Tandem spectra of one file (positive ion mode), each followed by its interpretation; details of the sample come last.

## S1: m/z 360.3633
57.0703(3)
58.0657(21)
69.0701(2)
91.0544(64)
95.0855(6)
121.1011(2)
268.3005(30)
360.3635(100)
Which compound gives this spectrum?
[M]+ of C25H46N: Cetalkonium, CCCCCCCCCCCCCCCC[N+](C)(C)Cc1ccccc1, or an isomer much like it. Estimated probability 0.95. Observed at 7.8 min.
Ranked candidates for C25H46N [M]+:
  Cetalkonium, CCCCCCCCCCCCCCCC[N+](C)(C)Cc1ccccc1, p=95%
  none of these, p=5%

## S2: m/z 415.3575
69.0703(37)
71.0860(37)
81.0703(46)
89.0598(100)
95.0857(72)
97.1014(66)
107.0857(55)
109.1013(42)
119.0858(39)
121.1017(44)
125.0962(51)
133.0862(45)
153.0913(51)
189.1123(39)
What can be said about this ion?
Ion C28H47O2+, likely [M+H]+ of C28H46O2; structure open. Estimated probability 0.90. Observed at 7.8 min.

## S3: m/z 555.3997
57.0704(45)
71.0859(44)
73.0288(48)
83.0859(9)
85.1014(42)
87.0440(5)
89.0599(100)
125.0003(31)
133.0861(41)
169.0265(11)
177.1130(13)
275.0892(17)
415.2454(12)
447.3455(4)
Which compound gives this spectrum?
Ion C28H60O8P+, likely [M+H]+ of C28H59O8P; structure open. Estimated probability 0.93. Observed at 7.9 min.
Ranked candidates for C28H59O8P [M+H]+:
  bis[2-(2-decoxyethoxy)ethyl] hydrogen phosphate, CCCCCCCCCCOCCOCCOP(=O)(O)OCCOCCOCCCCCCCCCC, p=44%
  CCCCCCCCCCCCCCCCCCCCOCCOCCOCCOCCOP(=O)(O)O, p=6%
  none of these, p=50%

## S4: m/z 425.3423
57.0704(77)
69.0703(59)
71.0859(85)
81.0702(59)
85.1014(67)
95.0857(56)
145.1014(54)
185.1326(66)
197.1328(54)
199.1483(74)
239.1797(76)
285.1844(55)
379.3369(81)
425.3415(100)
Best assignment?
Composition C29H45O2+; not identified further. Estimated probability 0.93. Observed at 7.8 min.

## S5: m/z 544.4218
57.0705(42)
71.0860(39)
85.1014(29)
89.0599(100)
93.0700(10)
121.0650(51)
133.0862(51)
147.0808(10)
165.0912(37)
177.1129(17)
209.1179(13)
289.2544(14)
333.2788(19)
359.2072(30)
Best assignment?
Ion C30H58NO7+, likely [M+NH4]+ of C30H54O7; structure open. Estimated probability 0.99. Observed at 7.8 min.

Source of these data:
Organism or sample type: Homo sapiens
MS platform: Q Exactive
Study design: Study assesses how swabs used for collecting fecal samples affect LC-MS metabolomics. Swab types S1, S2 and S3 were extracted with water, ethanol or methanol at different concentrations, alongside swab-free blanks and fecal dilution series.
Method: C18 RP-UHPLC Q Exactive positive
Extract: 90% ethanol
Material: feces
Swab type: S2
Study: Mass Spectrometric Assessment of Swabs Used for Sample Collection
Tags: Swab, metabolomics, GNPS, feces
MassIVE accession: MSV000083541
